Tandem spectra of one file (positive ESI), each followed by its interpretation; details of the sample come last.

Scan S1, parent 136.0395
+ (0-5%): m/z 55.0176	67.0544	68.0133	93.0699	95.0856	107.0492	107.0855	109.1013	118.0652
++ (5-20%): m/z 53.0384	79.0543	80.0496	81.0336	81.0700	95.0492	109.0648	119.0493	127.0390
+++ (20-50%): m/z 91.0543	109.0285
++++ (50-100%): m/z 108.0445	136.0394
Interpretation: The ion is C7H6NO2+. Confidence 0.98. Observed at 1.4 min.
Peak assignments: m/z 53.0384 C4H5+; m/z 68.0133 C3H2NO+; m/z 80.0496 C5H6N+; m/z 81.0336 C5H5O+; m/z 108.0445 C6H6NO+; m/z 109.0285 C6H5O2+; m/z 136.0394 C7H6NO2+ precursor

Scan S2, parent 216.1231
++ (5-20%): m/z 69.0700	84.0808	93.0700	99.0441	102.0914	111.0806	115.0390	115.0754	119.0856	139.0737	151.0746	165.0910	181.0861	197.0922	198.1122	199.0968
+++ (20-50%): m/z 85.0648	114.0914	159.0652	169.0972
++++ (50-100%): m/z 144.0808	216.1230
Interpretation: The ion is C10H18NO4+. Confidence 0.99. Observed at 1.4 min.
Peak assignments: m/z 69.0700 C5H9+; m/z 84.0808 C5H10N+; m/z 85.0648 C5H9O+; m/z 93.0700 C7H9+; m/z 99.0441 C5H7O2+; m/z 102.0914 C5H12NO+; m/z 111.0806 C7H11O+; m/z 114.0914 C6H12NO+; m/z 115.0390 C5H7O3+; m/z 115.0754 C6H11O2+; m/z 119.0856 C9H11+; m/z 144.0808 C10H10N+; m/z 151.0746 C9H11O2+; m/z 159.0652 C7H11O4+; m/z 181.0861 C10H13O3+; m/z 198.1122 C10H16NO3+; m/z 199.0968 C10H15O4+; m/z 216.1230 C10H18NO4+ precursor

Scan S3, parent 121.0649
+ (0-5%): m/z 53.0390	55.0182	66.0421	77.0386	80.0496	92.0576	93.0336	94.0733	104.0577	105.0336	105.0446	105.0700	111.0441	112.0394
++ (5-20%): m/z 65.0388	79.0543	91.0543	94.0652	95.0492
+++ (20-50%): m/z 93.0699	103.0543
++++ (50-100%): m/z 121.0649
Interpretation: The ion is C8H9O+. Likely class: Benzene and substituted derivatives. Confidence 1.00. Observed at 1.4 min.
Peak assignments: m/z 53.0390 C4H5+; m/z 65.0388 C5H5+; m/z 79.0543 C6H7+; m/z 91.0543 C7H7+; m/z 93.0336 C6H5O+; m/z 93.0699 C7H9+; m/z 95.0492 C6H7O+; m/z 103.0543 C8H7+; m/z 105.0336 C7H5O+; m/z 121.0649 C8H9O+ precursor

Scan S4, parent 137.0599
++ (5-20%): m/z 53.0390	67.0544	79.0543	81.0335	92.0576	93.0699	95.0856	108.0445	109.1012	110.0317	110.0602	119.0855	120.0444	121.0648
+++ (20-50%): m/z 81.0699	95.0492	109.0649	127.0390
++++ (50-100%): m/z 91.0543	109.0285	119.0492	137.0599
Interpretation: The ion is C8H9O2+. Confidence 1.00. Observed at 1.4 min.
Peak assignments: m/z 53.0390 C4H5+; m/z 67.0544 C5H7+; m/z 79.0543 C6H7+; m/z 81.0335 C5H5O+; m/z 81.0699 C6H9+; m/z 91.0543 C7H7+; m/z 93.0699 C7H9+; m/z 95.0492 C6H7O+; m/z 109.0285 C6H5O2+; m/z 109.0649 C7H9O+; m/z 119.0492 C8H7O+; m/z 137.0599 C8H9O2+ precursor

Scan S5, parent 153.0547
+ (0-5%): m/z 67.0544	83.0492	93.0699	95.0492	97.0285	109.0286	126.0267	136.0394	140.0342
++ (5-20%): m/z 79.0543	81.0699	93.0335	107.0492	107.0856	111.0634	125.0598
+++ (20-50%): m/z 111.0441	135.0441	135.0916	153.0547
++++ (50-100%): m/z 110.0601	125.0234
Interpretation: The ion is C8H9O3+. Confidence 1.00. Observed at 1.5 min.
Peak assignments: m/z 79.0543 C6H7+; m/z 81.0699 C6H9+; m/z 83.0492 C5H7O+; m/z 93.0335 C6H5O+; m/z 97.0285 C5H5O2+; m/z 107.0492 C7H7O+; m/z 109.0286 C6H5O2+; m/z 111.0441 C6H7O2+; m/z 125.0234 C6H5O3+; m/z 125.0598 C7H9O2+; m/z 135.0441 C8H7O2+; m/z 153.0547 C8H9O3+ precursor

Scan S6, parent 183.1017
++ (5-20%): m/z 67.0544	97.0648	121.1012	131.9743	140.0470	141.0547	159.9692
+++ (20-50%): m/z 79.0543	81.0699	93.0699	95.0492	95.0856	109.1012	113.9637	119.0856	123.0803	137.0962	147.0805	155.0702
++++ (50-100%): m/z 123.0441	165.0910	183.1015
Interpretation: The ion is C10H15O3+. Confidence 1.00. Observed at 1.6 min.
Peak assignments: m/z 67.0544 C5H7+; m/z 79.0543 C6H7+; m/z 81.0699 C6H9+; m/z 93.0699 C7H9+; m/z 95.0492 C6H7O+; m/z 95.0856 C7H11+; m/z 97.0648 C6H9O+; m/z 109.1012 C8H13+; m/z 119.0856 C9H11+; m/z 121.1012 C9H13+; m/z 123.0441 C7H7O2+; m/z 123.0803 C8H11O+; m/z 137.0962 C9H13O+; m/z 140.0470 C7H8O3+•; m/z 141.0547 C7H9O3+; m/z 147.0805 C10H11O+; m/z 155.0702 C8H11O3+; m/z 165.0910 C10H13O2+; m/z 183.1015 C10H15O3+ precursor

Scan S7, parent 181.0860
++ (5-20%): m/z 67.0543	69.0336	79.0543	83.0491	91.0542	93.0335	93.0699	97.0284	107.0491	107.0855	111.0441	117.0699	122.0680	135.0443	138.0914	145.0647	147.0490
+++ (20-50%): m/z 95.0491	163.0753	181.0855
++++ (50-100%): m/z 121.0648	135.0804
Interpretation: The ion is C10H13O3+. Confidence 1.00. Observed at 1.6 min.
Peak assignments: m/z 67.0543 C5H7+; m/z 69.0336 C4H5O+; m/z 79.0543 C6H7+; m/z 83.0491 C5H7O+; m/z 91.0542 C7H7+; m/z 93.0335 C6H5O+; m/z 93.0699 C7H9+; m/z 95.0491 C6H7O+; m/z 97.0284 C5H5O2+; m/z 107.0491 C7H7O+; m/z 107.0855 C8H11+; m/z 111.0441 C6H7O2+; m/z 117.0699 C9H9+; m/z 121.0648 C8H9O+; m/z 135.0443 C8H7O2+; m/z 135.0804 C9H11O+; m/z 145.0647 C10H9O+; m/z 163.0753 C10H11O2+; m/z 181.0855 C10H13O3+ precursor

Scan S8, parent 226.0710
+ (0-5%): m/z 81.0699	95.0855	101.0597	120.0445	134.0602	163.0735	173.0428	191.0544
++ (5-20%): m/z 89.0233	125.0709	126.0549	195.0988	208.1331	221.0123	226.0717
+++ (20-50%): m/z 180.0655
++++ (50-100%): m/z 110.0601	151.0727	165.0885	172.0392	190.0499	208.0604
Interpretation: Likely formula C10H11NO5 ([M+H]+, ion C10H12NO5+). Confidence 0.98. Observed at 1.6 min.
Structure candidates for C10H11NO5 [M+H]+, most likely first: O=C(O)CC(O)C(=O)Nc1ccccc1O (in silico), p=7%; O=C(CC(O)C(=O)O)Nc1ccccc1O (in silico), p=3%; not listed, p=90%
Peak assignments: m/z 89.0233 C3H5O3+; m/z 95.0855 C7H11+; m/z 101.0597 C5H9O2+; m/z 110.0601 C6H8NO+; m/z 126.0549 C6H8NO2+; m/z 134.0602 C8H8NO+; m/z 172.0392 C10H6NO2+; m/z 180.0655 C9H10NO3+; m/z 190.0499 C10H8NO3+; m/z 208.0604 C10H10NO4+; m/z 226.0717 C10H12NO5+ precursor

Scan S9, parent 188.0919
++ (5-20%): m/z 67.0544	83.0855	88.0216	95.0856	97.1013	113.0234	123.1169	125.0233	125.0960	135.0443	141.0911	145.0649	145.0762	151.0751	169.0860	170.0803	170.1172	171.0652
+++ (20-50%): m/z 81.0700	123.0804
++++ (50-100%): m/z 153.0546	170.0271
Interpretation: Likely formula C8H10O4 ([M+NH4]+, ion C8H14NO4+). Likely class: Furans. Confidence 0.90. Observed at 1.6 min.
Peak assignments: m/z 67.0544 C5H7+; m/z 81.0700 C6H9+; m/z 83.0855 C6H11+; m/z 95.0856 C7H11+; m/z 97.1013 C7H13+; m/z 113.0234 C5H5O3+; m/z 125.0233 C6H5O3+; m/z 135.0443 C8H7O2+; m/z 153.0546 C8H9O3+; m/z 170.0803 C8H12NO3+; m/z 171.0652 C8H11O4+

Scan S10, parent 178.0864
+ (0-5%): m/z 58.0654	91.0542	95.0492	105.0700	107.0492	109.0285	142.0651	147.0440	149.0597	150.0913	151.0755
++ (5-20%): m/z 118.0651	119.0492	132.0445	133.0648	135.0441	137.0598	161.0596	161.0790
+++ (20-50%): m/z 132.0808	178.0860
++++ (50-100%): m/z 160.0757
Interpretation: The ion is C10H12NO2+. Confidence 1.00. Observed at 1.6 min.
Structure candidates for C10H11NO2 [M+H]+, most likely first: 5-Hydroxytryptophol, OCCc1c[nH]c2ccc(O)cc12, p=11%; 2-(1H-indol-3-yl)ethane-1,1-diol, OC(O)Cc1c[nH]c2ccccc12, p=4%; not listed, p=85%
Peak assignments: m/z 58.0654 C3H8N+; m/z 95.0492 C6H7O+; m/z 105.0700 C8H9+; m/z 118.0651 C8H8N+; m/z 119.0492 C8H7O+; m/z 132.0445 C8H6NO+; m/z 132.0808 C9H10N+; m/z 133.0648 C9H9O+; m/z 135.0441 C8H7O2+; m/z 137.0598 C8H9O2+; m/z 147.0440 C9H7O2+; m/z 160.0757 C10H10NO+; m/z 161.0596 C10H9O2+; m/z 178.0860 C10H12NO2+ precursor

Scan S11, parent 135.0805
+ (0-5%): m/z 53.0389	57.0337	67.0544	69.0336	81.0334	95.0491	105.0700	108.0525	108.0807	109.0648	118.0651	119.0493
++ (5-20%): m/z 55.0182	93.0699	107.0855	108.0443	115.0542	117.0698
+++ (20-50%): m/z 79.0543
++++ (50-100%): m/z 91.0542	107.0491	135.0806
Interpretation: The ion is C9H11O+. Confidence 1.00. Observed at 1.7 min.
Peak assignments: m/z 55.0182 C3H3O+; m/z 67.0544 C5H7+; m/z 79.0543 C6H7+; m/z 91.0542 C7H7+; m/z 93.0699 C7H9+; m/z 95.0491 C6H7O+; m/z 105.0700 C8H9+; m/z 107.0491 C7H7O+; m/z 107.0855 C8H11+; m/z 117.0698 C9H9+; m/z 135.0806 C9H11O+ precursor

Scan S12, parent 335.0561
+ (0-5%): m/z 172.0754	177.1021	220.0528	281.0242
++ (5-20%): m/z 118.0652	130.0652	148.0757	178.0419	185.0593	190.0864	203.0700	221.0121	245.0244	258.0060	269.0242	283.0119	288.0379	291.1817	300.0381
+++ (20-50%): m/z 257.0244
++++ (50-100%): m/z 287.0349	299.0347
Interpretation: Likely formula C13H16Cl2N2O4 ([M+H]+, ion C13H17Cl2N2O4+). Likely class: Benzene and substituted derivatives. Confidence 0.96. Observed at 1.7 min.
Structure candidates for C13H16Cl2N2O4 [M+H]+, most likely first: CC(=O)Nc1ccc(C(O)C(CO)NC(=O)C(Cl)Cl)cc1, p=44%; not listed, p=56%
Peak assignments: m/z 118.0652 C8H8N+; m/z 130.0652 C9H8N+; m/z 148.0757 C9H10NO+; m/z 172.0754 C11H10NO+; m/z 177.1021 C10H13N2O+; m/z 178.0419 C10H9ClN+; m/z 185.0593 C12H9O2+; m/z 190.0864 C11H12NO2+; m/z 203.0700 C12H11O3+; m/z 220.0528 C12H11ClNO+; m/z 245.0244 C10H11Cl2N2O+; m/z 257.0244 C11H11Cl2N2O+; m/z 269.0242 C12H11Cl2N2O+; m/z 281.0242 C13H11Cl2N2O+; m/z 287.0349 C12H13Cl2N2O2+; m/z 299.0347 C13H13Cl2N2O2+

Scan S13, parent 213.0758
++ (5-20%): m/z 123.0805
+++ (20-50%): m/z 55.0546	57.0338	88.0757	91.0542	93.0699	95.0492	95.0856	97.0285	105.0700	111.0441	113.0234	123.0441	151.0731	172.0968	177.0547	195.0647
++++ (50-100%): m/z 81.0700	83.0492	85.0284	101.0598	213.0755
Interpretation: The ion is C10H13O5+. Confidence 0.93. Observed at 1.7 min.
Peak assignments: m/z 55.0546 C4H7+; m/z 57.0338 C3H5O+; m/z 81.0700 C6H9+; m/z 83.0492 C5H7O+; m/z 85.0284 C4H5O2+; m/z 91.0542 C7H7+; m/z 93.0699 C7H9+; m/z 95.0492 C6H7O+; m/z 95.0856 C7H11+; m/z 97.0285 C5H5O2+; m/z 101.0598 C5H9O2+; m/z 105.0700 C8H9+; m/z 111.0441 C6H7O2+; m/z 113.0234 C5H5O3+; m/z 123.0441 C7H7O2+; m/z 123.0805 C8H11O+; m/z 177.0547 C10H9O3+; m/z 195.0647 C10H11O4+; m/z 213.0755 C10H13O5+ precursor

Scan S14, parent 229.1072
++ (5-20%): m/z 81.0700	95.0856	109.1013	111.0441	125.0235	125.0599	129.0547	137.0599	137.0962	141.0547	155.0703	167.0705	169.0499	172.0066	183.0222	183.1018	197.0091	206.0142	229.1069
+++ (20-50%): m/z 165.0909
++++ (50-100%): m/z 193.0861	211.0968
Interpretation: Likely formula C11H16O5 ([M+H]+, ion C11H17O5+). Likely class: Pyrans. Confidence 0.99. Observed at 1.7 min.
Peak assignments: m/z 81.0700 C6H9+; m/z 95.0856 C7H11+; m/z 109.1013 C8H13+; m/z 111.0441 C6H7O2+; m/z 125.0235 C6H5O3+; m/z 125.0599 C7H9O2+; m/z 129.0547 C6H9O3+; m/z 137.0599 C8H9O2+; m/z 137.0962 C9H13O+; m/z 141.0547 C7H9O3+; m/z 155.0703 C8H11O3+; m/z 165.0909 C10H13O2+; m/z 167.0705 C9H11O3+; m/z 169.0499 C8H9O4+; m/z 183.1018 C10H15O3+; m/z 193.0861 C11H13O3+; m/z 211.0968 C11H15O4+; m/z 229.1069 C11H17O5+ precursor

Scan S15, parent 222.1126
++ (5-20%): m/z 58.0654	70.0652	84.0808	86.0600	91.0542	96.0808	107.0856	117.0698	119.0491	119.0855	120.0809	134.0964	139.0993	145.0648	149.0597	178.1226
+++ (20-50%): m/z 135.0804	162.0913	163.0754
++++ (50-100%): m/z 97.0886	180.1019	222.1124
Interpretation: The ion is C12H16NO3+. Confidence 1.00. Observed at 1.7 min.
Peak assignments: m/z 58.0654 C3H8N+; m/z 70.0652 C4H8N+; m/z 84.0808 C5H10N+; m/z 86.0600 C4H8NO+; m/z 91.0542 C7H7+; m/z 96.0808 C6H10N+; m/z 107.0856 C8H11+; m/z 117.0698 C9H9+; m/z 119.0491 C8H7O+; m/z 119.0855 C9H11+; m/z 120.0809 C8H10N+; m/z 134.0964 C9H12N+; m/z 135.0804 C9H11O+; m/z 145.0648 C10H9O+; m/z 149.0597 C9H9O2+; m/z 162.0913 C10H12NO+; m/z 163.0754 C10H11O2+; m/z 178.1226 C11H16NO+; m/z 180.1019 C10H14NO2+; m/z 222.1124 C12H16NO3+ precursor

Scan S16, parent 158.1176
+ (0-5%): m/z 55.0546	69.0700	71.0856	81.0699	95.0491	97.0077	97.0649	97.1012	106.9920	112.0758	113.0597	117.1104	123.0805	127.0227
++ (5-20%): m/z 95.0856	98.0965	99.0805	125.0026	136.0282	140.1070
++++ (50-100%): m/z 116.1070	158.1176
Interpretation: Likely formula C8H15NO2 ([M+H]+, ion C8H16NO2+). Confidence 0.75. Observed at 1.8 min.
Peak assignments: m/z 55.0546 C4H7+; m/z 81.0699 C6H9+; m/z 95.0856 C7H11+; m/z 98.0965 C6H12N+; m/z 99.0805 C6H11O+; m/z 113.0597 C6H9O2+; m/z 116.1070 C6H14NO+; m/z 140.1070 C8H14NO+; m/z 158.1176 C8H16NO2+ precursor

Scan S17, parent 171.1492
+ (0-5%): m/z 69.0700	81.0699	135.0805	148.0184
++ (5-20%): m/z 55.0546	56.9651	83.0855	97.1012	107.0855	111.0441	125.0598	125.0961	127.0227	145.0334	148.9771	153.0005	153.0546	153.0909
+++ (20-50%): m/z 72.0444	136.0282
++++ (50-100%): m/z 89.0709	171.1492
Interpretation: Likely formula C9H18N2O ([M+H]+, ion C9H19N2O+). Confidence 0.92. Observed at 1.8 min.
Peak assignments: m/z 55.0546 C4H7+; m/z 69.0700 C5H9+; m/z 72.0444 C3H6NO+; m/z 81.0699 C6H9+; m/z 83.0855 C6H11+; m/z 89.0709 C3H9N2O+; m/z 97.1012 C7H13+; m/z 107.0855 C8H11+; m/z 125.0961 C8H13O+; m/z 171.1492 C9H19N2O+ precursor

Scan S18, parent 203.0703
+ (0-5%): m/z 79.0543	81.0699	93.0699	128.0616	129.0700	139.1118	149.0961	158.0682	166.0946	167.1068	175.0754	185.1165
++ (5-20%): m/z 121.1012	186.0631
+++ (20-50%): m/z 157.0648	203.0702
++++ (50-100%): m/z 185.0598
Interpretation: The ion is C12H11O3+. Confidence 1.00. Observed at 1.9 min.
Peak assignments: m/z 157.0648 C11H9O+; m/z 185.0598 C12H9O2+; m/z 203.0702 C12H11O3+ precursor

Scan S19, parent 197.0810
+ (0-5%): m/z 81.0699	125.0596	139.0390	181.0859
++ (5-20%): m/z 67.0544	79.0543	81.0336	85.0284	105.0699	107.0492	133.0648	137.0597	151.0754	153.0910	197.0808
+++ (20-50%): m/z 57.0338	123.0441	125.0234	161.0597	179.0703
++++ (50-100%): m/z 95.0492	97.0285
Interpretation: The ion is C10H13O4+. Confidence 1.00. Observed at 1.9 min.
Peak assignments: m/z 57.0338 C3H5O+; m/z 67.0544 C5H7+; m/z 79.0543 C6H7+; m/z 81.0336 C5H5O+; m/z 81.0699 C6H9+; m/z 85.0284 C4H5O2+; m/z 95.0492 C6H7O+; m/z 97.0285 C5H5O2+; m/z 105.0699 C8H9+; m/z 107.0492 C7H7O+; m/z 123.0441 C7H7O2+; m/z 125.0234 C6H5O3+; m/z 125.0596 C7H9O2+; m/z 133.0648 C9H9O+; m/z 137.0597 C8H9O2+; m/z 139.0390 C7H7O3+; m/z 151.0754 C9H11O2+; m/z 153.0910 C9H13O2+; m/z 161.0597 C10H9O2+; m/z 179.0703 C10H11O3+; m/z 197.0808 C10H13O4+ precursor

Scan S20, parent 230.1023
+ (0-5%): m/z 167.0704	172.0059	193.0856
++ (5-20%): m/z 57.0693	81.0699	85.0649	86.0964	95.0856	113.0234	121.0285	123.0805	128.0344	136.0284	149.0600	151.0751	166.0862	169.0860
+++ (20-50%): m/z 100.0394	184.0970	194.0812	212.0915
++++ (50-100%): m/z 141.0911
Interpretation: The ion is C10H16NO5+. Confidence 0.99. Observed at 1.9 min.
Peak assignments: m/z 57.0693 C4H9+; m/z 81.0699 C6H9+; m/z 85.0649 C5H9O+; m/z 86.0964 C5H12N+; m/z 95.0856 C7H11+; m/z 100.0394 C4H6NO2+; m/z 113.0234 C5H5O3+; m/z 121.0285 C7H5O2+; m/z 123.0805 C8H11O+; m/z 128.0344 C5H6NO3+; m/z 141.0911 C8H13O2+; m/z 149.0600 C9H9O2+; m/z 151.0751 C9H11O2+; m/z 166.0862 C9H12NO2+; m/z 167.0704 C9H11O3+; m/z 169.0860 C9H13O3+; m/z 184.0970 C9H14NO3+; m/z 194.0812 C10H12NO3+; m/z 212.0915 C10H14NO4+

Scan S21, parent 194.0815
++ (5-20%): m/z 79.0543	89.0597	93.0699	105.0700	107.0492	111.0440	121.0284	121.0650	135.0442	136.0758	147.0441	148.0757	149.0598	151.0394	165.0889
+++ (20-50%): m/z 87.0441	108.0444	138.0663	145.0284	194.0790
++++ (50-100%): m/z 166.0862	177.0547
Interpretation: The ion is C10H12NO3+. Confidence 0.99. Observed at 2.0 min.
Peak assignments: m/z 79.0543 C6H7+; m/z 87.0441 C4H7O2+; m/z 89.0597 C4H9O2+; m/z 93.0699 C7H9+; m/z 105.0700 C8H9+; m/z 107.0492 C7H7O+; m/z 108.0444 C6H6NO+; m/z 111.0440 C6H7O2+; m/z 121.0284 C7H5O2+; m/z 121.0650 C8H9O+; m/z 135.0442 C8H7O2+; m/z 136.0758 C8H10NO+; m/z 145.0284 C9H5O2+; m/z 147.0441 C9H7O2+; m/z 148.0757 C9H10NO+; m/z 149.0598 C9H9O2+; m/z 151.0394 C8H7O3+; m/z 166.0862 C9H12NO2+; m/z 177.0547 C10H9O3+; m/z 194.0790 C10H12NO3+ precursor

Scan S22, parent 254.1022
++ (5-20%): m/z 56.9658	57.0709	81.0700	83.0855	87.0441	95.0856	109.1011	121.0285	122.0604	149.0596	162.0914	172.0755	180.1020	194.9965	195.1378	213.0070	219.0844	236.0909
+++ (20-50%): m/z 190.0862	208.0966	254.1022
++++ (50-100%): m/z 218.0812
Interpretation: The ion is C12H16NO5+. Confidence 1.00. Observed at 2.0 min.
Peak assignments: m/z 57.0709 C4H9+; m/z 81.0700 C6H9+; m/z 83.0855 C6H11+; m/z 87.0441 C4H7O2+; m/z 95.0856 C7H11+; m/z 109.1011 C8H13+; m/z 121.0285 C7H5O2+; m/z 122.0604 C7H8NO+; m/z 149.0596 C9H9O2+; m/z 162.0914 C10H12NO+; m/z 172.0755 C11H10NO+; m/z 180.1020 C10H14NO2+; m/z 190.0862 C11H12NO2+; m/z 208.0966 C11H14NO3+; m/z 218.0812 C12H12NO3+; m/z 236.0909 C12H14NO4+; m/z 254.1022 C12H16NO5+ precursor

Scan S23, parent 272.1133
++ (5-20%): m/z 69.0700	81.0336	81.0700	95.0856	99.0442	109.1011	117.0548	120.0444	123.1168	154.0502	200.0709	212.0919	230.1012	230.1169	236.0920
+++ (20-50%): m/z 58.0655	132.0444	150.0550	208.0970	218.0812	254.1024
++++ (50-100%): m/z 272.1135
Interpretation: Likely formula C12H17NO6 ([M+H]+, ion C12H18NO6+). Likely class: Benzene and substituted derivatives. Confidence 0.98. Observed at 2.0 min.
Structure candidates for C12H17NO6 [M+H]+, most likely first: O=C(O)c1ccccc1NCC(O)C(O)C(O)CO, p=15%; O=C(O)c1ccc(NCC(O)C(O)C(O)CO)cc1 (in silico), p=3%; not listed, p=82%
Peak assignments: m/z 58.0655 C3H8N+; m/z 69.0700 C5H9+; m/z 81.0336 C5H5O+; m/z 81.0700 C6H9+; m/z 95.0856 C7H11+; m/z 99.0442 C5H7O2+; m/z 109.1011 C8H13+; m/z 117.0548 C5H9O3+; m/z 120.0444 C7H6NO+; m/z 123.1168 C9H15+; m/z 132.0444 C8H6NO+; m/z 150.0550 C8H8NO2+; m/z 154.0502 C7H8NO3+; m/z 200.0709 C12H10NO2+; m/z 208.0970 C11H14NO3+; m/z 212.0919 C10H14NO4+; m/z 218.0812 C12H12NO3+; m/z 236.0920 C12H14NO4+; m/z 254.1024 C12H16NO5+; m/z 272.1135 C12H18NO6+ precursor

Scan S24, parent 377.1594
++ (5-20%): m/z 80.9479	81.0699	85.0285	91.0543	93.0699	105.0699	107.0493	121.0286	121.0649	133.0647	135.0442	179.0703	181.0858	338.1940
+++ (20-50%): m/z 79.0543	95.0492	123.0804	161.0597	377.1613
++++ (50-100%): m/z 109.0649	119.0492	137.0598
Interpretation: The ion is C20H25O7+. Confidence 0.99. Observed at 2.0 min.
Peak assignments: m/z 79.0543 C6H7+; m/z 81.0699 C6H9+; m/z 85.0285 C4H5O2+; m/z 91.0543 C7H7+; m/z 93.0699 C7H9+; m/z 95.0492 C6H7O+; m/z 105.0699 C8H9+; m/z 107.0493 C7H7O+; m/z 109.0649 C7H9O+; m/z 119.0492 C8H7O+; m/z 121.0286 C7H5O2+; m/z 121.0649 C8H9O+; m/z 123.0804 C8H11O+; m/z 133.0647 C9H9O+; m/z 135.0442 C8H7O2+; m/z 137.0598 C8H9O2+; m/z 161.0597 C10H9O2+; m/z 179.0703 C10H11O3+; m/z 181.0858 C10H13O3+; m/z 377.1613 C20H25O7+ precursor

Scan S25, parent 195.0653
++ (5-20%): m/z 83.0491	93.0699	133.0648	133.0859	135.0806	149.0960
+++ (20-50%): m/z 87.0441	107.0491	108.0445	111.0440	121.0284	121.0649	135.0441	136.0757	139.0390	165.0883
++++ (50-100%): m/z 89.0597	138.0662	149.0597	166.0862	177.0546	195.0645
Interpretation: The ion is C10H11O4+. Confidence 1.00. Observed at 2.0 min.
Peak assignments: m/z 83.0491 C5H7O+; m/z 87.0441 C4H7O2+; m/z 93.0699 C7H9+; m/z 107.0491 C7H7O+; m/z 111.0440 C6H7O2+; m/z 121.0284 C7H5O2+; m/z 121.0649 C8H9O+; m/z 133.0648 C9H9O+; m/z 135.0441 C8H7O2+; m/z 139.0390 C7H7O3+; m/z 149.0597 C9H9O2+; m/z 177.0546 C10H9O3+; m/z 195.0645 C10H11O4+ precursor

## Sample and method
MS platform: Q Exactive
Method: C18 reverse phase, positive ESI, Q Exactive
Run type: pooled QC
Title: Chemical and Genetic Fungal Diversity
